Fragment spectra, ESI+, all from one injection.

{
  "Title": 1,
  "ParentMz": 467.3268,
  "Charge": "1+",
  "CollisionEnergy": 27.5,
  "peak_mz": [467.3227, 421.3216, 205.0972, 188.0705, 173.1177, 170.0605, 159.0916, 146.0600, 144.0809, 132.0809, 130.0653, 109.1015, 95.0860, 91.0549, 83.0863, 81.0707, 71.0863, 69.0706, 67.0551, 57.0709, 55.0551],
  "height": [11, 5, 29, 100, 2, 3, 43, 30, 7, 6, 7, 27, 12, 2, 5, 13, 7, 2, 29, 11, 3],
  "ion": ["precursor", "C28H41N2O+ loss of CH2O2", "C11H13N2O2+", "C11H10NO2+", "", "", "C10H11N2+", "C9H8NO+", "C10H10N+", "C9H10N+", "C9H8N+", "C8H13+", "C7H11+", "", "C6H11+", "C6H9+", "C5H11+", "", "C5H7+", "C4H9+", ""]
}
Likely formula C29H42N2O3 ([M+H]+, ion C29H43N2O3+). Confidence 0.95.

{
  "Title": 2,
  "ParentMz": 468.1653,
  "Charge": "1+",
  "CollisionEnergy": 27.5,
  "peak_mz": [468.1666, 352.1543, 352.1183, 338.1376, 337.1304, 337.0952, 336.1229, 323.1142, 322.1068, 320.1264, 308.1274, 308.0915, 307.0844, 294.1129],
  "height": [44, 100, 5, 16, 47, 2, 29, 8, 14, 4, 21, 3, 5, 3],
  "ion": ["precursor", "C21H22NO4+", "C20H18NO5+", "C20H20NO4+", "C20H19NO4+•", "", "C20H18NO4+", "", "C19H16NO4+", "", "C19H18NO3+", "", "", ""]
}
Formula only (level 4): ion C25H26NO8+; adduct uncertain.

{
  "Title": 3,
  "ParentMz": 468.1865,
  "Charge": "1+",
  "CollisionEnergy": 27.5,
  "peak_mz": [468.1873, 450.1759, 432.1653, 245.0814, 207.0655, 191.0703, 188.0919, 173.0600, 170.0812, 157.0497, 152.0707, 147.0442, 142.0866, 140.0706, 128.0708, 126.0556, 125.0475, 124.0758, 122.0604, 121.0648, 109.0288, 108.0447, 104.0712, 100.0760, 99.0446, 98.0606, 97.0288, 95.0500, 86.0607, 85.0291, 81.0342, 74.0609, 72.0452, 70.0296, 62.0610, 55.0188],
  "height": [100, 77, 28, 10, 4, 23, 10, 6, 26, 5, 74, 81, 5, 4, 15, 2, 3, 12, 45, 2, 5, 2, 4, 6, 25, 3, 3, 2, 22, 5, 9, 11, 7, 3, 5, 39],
  "ion": ["precursor", "C22H28NO9+ loss of H2O", "C22H26NO8+ loss of 2 H2O", "C14H13O4+", "C11H11O4+", "C11H11O3+", "C8H14NO4+", "C11H9O2+", "C8H12NO3+", "C7H9O4+", "C8H10NO2+", "C9H7O2+", "C7H12NO2+", "C7H10NO2+", "C6H10NO2+", "", "", "C7H10NO+", "C7H8NO+", "", "C6H5O2+", "", "C4H10NO2+", "C5H10NO+", "C5H7O2+", "", "", "", "C4H8NO+", "C4H5O2+", "C5H5O+", "C3H8NO+", "C3H6NO+", "", "C2H8NO+", "C3H3O+"]
}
The ion is C22H30NO10+. Confidence 0.98.

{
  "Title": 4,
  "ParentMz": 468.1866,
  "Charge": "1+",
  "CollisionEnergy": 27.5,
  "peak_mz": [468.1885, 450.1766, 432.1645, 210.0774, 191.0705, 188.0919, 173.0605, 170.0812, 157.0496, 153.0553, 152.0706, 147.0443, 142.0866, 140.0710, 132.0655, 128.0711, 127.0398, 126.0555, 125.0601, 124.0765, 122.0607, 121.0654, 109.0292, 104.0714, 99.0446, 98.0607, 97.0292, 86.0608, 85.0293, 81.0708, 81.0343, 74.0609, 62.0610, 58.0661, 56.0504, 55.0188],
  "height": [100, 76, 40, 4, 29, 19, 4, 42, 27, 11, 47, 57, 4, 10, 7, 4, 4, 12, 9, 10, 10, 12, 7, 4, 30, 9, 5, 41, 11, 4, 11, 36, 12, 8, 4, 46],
  "ion": ["precursor", "C22H28NO9+ loss of H2O", "C22H26NO8+ loss of 2 H2O", "", "C11H11O3+", "C8H14NO4+", "C11H9O2+", "C8H12NO3+", "C7H9O4+", "C8H9O3+", "C8H10NO2+", "C9H7O2+", "C7H12NO2+", "C7H10NO2+", "C5H10NO3+", "C6H10NO2+", "C6H7O3+", "C6H8NO2+", "C7H9O2+", "C7H10NO+", "C7H8NO+", "C8H9O+", "C6H5O2+", "C4H10NO2+", "C5H7O2+", "C5H8NO+", "C5H5O2+", "C4H8NO+", "C4H5O2+", "C6H9+", "C5H5O+", "C3H8NO+", "C2H8NO+", "C3H8N+", "C3H6N+", "C3H3O+"]
}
The ion is C22H30NO10+. Confidence 0.98.

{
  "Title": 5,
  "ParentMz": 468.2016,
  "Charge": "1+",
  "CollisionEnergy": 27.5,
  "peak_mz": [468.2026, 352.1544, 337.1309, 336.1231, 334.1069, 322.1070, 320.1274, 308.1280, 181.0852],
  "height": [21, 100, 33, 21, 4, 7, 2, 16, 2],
  "ion": ["precursor", "C21H22NO4+", "C20H19NO4+•", "C20H18NO4+", "", "C19H16NO4+", "", "C19H18NO3+", ""]
}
Tentative composition C26H30NO7+. Confidence 0.73.

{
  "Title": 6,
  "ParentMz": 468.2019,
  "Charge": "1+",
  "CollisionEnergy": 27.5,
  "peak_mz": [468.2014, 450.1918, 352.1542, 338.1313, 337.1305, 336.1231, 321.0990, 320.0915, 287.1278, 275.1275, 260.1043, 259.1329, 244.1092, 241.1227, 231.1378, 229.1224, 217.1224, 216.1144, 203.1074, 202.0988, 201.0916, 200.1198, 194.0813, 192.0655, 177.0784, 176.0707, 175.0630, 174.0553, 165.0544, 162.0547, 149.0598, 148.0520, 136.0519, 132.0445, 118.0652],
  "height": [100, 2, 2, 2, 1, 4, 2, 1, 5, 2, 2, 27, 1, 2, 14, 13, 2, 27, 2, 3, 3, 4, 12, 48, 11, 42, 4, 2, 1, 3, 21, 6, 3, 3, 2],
  "ion": ["precursor", "", "C21H22NO4+", "", "", "C20H18NO4+", "", "", "C17H19O4+", "C16H19O4+", "", "C16H19O3+", "", "", "C15H19O2+", "C15H17O2+", "C14H17O2+", "C14H16O2+•", "C13H15O2+", "", "C13H13O2+", "", "C10H12NO3+", "C10H10NO3+", "C10H11NO2+•", "C10H10NO2+", "", "", "", "C9H8NO2+", "C9H9O2+", "C9H8O2+•", "", "C8H6NO+", ""]
}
Tentative composition C26H30NO7+. Confidence 0.79.

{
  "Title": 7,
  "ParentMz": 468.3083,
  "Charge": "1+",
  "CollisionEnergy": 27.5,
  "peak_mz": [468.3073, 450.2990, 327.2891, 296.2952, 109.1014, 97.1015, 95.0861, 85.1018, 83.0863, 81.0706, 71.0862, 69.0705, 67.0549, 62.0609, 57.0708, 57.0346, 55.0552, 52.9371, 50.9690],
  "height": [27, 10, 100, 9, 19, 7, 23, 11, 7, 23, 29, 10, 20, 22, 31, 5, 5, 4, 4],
  "ion": ["precursor", "C22H45NO6P+ loss of H2O", "C20H39O3+", "C19H38NO+", "C8H13+", "C7H13+", "C7H11+", "C6H13+", "C6H11+", "C6H9+", "C5H11+", "C5H9+", "C5H7+", "C2H8NO+", "C4H9+", "", "C4H7+", "", ""]
}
Level 3: LPE 17:0 | C22H46NO7P | [M+H]+.

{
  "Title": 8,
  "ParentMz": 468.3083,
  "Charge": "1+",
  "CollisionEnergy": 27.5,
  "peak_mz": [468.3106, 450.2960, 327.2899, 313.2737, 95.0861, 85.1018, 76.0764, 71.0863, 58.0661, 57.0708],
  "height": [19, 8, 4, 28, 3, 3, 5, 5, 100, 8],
  "ion": ["precursor", "", "", "C19H37O3+", "", "", "C3H10NO+", "C5H11+", "C3H8N+", "C4H9+"]
}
The ion is C22H47NO7P+. Confidence 0.97.

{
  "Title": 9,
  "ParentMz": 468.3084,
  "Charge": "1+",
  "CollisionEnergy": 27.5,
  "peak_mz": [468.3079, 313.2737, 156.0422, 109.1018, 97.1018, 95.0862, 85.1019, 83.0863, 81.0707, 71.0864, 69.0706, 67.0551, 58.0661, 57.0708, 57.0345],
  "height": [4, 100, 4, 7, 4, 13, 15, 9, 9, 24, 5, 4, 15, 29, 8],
  "ion": ["precursor", "C19H37O3+", "C3H11NO4P+", "C8H13+", "C7H13+", "C7H11+", "C6H13+", "C6H11+", "C6H9+", "C5H11+", "C5H9+", "", "C3H8N+", "C4H9+", "C3H5O+"]
}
The ion is C22H47NO7P+. Confidence 0.97.

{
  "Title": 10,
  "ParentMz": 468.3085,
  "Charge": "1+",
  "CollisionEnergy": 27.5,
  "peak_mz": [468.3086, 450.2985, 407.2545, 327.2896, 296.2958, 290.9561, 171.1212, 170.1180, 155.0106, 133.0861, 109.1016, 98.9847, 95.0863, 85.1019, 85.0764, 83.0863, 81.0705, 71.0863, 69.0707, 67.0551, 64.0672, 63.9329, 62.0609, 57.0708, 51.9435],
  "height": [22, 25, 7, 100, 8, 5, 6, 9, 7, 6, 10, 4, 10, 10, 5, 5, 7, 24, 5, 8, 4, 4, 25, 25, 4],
  "ion": ["precursor", "C22H45NO6P+ loss of H2O", "C20H40O6P+ loss of C2H7NO", "C20H39O3+", "C19H38NO+", "", "", "C9H16NO2+", "C3H8O5P+", "C6H13O3+", "C8H13+", "H4O4P+", "C7H11+", "C6H13+", "", "C6H11+", "C6H9+", "C5H11+", "C5H9+", "C5H7+", "", "", "C2H8NO+", "C4H9+", ""]
}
[M+H]+ of LPE 17:0, C22H46NO7P (rule-based lipid annotation). Branching and the place of the chain on the backbone are not determined.

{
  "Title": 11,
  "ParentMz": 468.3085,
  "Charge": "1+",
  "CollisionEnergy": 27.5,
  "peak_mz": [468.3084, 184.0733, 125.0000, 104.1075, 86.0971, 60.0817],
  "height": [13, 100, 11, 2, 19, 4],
  "ion": ["precursor", "C5H15NO4P+", "C2H6O4P+", "", "C5H12N+", "C3H10N+"]
}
Lipid: LPC 14:0 (C22H46NO7P, [M+H]+). The spectrum gives chain length, not branching or attachment site.

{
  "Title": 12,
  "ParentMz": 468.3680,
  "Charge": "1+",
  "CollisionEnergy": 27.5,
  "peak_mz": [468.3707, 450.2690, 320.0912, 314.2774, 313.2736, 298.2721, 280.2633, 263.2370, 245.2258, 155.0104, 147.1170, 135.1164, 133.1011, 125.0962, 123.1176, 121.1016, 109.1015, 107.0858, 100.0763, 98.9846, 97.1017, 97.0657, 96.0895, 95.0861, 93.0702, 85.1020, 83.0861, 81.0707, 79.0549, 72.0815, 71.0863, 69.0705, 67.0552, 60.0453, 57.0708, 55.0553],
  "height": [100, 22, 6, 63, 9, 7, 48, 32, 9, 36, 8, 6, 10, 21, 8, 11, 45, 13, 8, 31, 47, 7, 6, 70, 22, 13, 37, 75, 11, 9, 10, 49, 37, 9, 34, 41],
  "ion": ["precursor", "", "", "", "C19H37O3+", "", "C18H34NO+", "C18H31O+", "C18H29+", "", "C11H15+", "C10H15+", "C10H13+", "C8H13O+", "C9H15+", "C9H13+", "C8H13+", "C8H11+", "C5H10NO+", "", "C7H13+", "C6H9O+", "", "C7H11+", "C7H9+", "C6H13+", "C6H11+", "C6H9+", "C6H7+", "C4H10N+", "C5H11+", "C5H9+", "C5H7+", "C2H6NO+", "C4H9+", ""]
}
The ion is C27H50NO5+. Confidence 1.00.

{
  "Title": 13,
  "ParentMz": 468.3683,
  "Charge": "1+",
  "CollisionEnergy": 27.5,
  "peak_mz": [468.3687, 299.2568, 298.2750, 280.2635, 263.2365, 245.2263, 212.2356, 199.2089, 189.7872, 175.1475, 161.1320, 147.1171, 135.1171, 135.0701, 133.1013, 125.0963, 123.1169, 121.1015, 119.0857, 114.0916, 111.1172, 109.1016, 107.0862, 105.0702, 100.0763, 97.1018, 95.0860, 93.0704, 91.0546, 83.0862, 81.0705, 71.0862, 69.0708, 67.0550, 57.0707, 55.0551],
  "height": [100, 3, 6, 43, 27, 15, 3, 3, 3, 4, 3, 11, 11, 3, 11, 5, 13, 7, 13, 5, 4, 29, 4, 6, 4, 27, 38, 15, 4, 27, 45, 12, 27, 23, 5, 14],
  "ion": ["precursor", "", "C18H36NO2+", "C18H34NO+", "C18H31O+", "C18H29+", "", "", "", "C13H19+", "C12H17+", "C11H15+", "C10H15+", "", "C10H13+", "C8H13O+", "C9H15+", "C9H13+", "C9H11+", "C6H12NO+", "C8H15+", "C8H13+", "C8H11+", "C8H9+", "C5H10NO+", "C7H13+", "C7H11+", "C7H9+", "C7H7+", "C6H11+", "C6H9+", "C5H11+", "C5H9+", "C5H7+", "C4H9+", "C4H7+"]
}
The ion is C27H50NO5+. Confidence 1.00.

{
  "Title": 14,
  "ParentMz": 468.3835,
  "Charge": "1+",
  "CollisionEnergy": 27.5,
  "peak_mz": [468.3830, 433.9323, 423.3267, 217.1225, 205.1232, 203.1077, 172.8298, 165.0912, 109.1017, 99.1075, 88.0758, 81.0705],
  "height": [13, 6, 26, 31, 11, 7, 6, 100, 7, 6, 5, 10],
  "ion": ["precursor", "", "C29H43O2+ loss of C2H7N", "C14H17O2+", "C13H17O2+", "C13H15O2+", "", "C10H13O2+", "C8H13+", "", "C4H10NO+", "C6H9+"]
}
Tentative composition C31H50NO2+. Confidence 0.69.

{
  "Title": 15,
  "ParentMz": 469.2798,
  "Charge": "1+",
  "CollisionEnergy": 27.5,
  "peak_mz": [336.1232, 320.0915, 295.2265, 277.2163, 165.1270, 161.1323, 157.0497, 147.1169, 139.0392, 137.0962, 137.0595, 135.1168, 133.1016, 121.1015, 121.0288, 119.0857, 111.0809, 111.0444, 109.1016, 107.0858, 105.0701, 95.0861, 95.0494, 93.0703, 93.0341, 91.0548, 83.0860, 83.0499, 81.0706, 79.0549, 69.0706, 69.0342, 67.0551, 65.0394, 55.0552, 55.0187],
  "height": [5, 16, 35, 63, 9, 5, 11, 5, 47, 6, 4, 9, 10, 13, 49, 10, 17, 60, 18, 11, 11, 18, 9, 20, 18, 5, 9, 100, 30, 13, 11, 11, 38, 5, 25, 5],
  "ion": ["", "", "C18H31O3+", "C18H29O2+", "C11H17O+", "C12H17+", "C7H9O4+", "C11H15+", "C7H7O3+", "C9H13O+", "C8H9O2+", "C10H15+", "C10H13+", "C9H13+", "C7H5O2+", "C9H11+", "C7H11O+", "C6H7O2+", "C8H13+", "C8H11+", "C8H9+", "C7H11+", "C6H7O+", "C7H9+", "C6H5O+", "C7H7+", "C6H11+", "C5H7O+", "C6H9+", "C6H7+", "C5H9+", "C4H5O+", "C5H7+", "C5H5+", "C4H7+", "C3H3O+"]
}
The ion is C25H41O8+. Confidence 0.99.

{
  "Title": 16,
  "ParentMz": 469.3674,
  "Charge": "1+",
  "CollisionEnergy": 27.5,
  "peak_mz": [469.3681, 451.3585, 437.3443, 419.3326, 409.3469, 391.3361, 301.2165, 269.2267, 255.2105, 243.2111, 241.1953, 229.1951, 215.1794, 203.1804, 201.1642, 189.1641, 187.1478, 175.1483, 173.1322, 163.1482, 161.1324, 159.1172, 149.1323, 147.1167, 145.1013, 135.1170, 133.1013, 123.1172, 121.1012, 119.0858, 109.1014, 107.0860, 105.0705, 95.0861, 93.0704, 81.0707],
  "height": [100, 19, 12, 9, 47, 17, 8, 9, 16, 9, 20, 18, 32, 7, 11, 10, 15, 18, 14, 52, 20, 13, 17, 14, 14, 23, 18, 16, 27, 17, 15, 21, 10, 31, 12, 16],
  "ion": ["precursor", "C31H47O2+ loss of H2O", "", "C30H43O+ loss of CH6O2", "C29H45O+ loss of C2H4O2", "C29H43+ loss of C2H6O3", "C20H29O2+", "C20H29+", "C19H27+", "C18H27+", "C18H25+", "C17H25+", "C16H23+", "C15H23+", "C15H21+", "C14H21+", "C14H19+", "C13H19+", "C13H17+", "C12H19+", "C12H17+", "C12H15+", "C11H17+", "C11H15+", "C11H13+", "C10H15+", "C10H13+", "C9H15+", "C9H13+", "C9H11+", "C8H13+", "C8H11+", "C8H9+", "C7H11+", "C7H9+", "C6H9+"]
}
Likely formula C31H48O3 ([M+H]+, ion C31H49O3+). Confidence 0.83.

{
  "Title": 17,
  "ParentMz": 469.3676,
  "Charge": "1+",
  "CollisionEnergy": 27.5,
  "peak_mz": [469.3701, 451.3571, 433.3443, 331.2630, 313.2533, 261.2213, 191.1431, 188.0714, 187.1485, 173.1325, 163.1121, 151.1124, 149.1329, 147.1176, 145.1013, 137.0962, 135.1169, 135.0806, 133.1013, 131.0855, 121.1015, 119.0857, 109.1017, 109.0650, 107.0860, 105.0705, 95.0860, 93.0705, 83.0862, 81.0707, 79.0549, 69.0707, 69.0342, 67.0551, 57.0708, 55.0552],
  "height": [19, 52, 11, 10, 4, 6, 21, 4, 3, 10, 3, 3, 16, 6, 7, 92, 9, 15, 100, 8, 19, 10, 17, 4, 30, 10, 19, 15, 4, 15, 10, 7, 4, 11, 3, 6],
  "ion": ["precursor", "C31H47O2+ loss of H2O", "", "C22H35O2+", "", "C18H29O+", "C13H19O+", "", "", "C13H17+", "", "", "C11H17+", "C11H15+", "C11H13+", "C9H13O+", "C10H15+", "C9H11O+", "C10H13+", "C10H11+", "C9H13+", "C9H11+", "C8H13+", "", "C8H11+", "C8H9+", "C7H11+", "C7H9+", "", "C6H9+", "C6H7+", "C5H9+", "", "C5H7+", "", "C4H7+"]
}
The ion is C31H49O3+. Confidence 0.97.

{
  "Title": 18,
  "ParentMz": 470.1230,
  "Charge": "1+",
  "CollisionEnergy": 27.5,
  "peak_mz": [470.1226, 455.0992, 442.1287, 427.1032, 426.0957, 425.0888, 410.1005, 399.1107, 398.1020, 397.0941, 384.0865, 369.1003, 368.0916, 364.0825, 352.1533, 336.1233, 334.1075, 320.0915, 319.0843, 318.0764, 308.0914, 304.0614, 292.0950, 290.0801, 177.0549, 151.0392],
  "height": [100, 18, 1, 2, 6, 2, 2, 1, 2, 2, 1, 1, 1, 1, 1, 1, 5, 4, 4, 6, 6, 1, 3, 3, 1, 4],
  "ion": ["precursor", "C26H17NO7+•", "", "", "C25H16NO6+ loss of C2H4O", "C25H15NO6+•", "", "", "C24H16NO5+ loss of C3H4O2", "", "", "", "", "C20H14NO6+", "", "", "C20H16NO4+", "C19H14NO4+", "C19H13NO4+•", "C19H12NO4+", "C18H14NO4+", "", "", "", "", "C8H7O3+"]
}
The ion is C27H20NO7+. Confidence 0.93.

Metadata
Source given for the study: Coptis chinensis
MS platform: Q Exactive
Title: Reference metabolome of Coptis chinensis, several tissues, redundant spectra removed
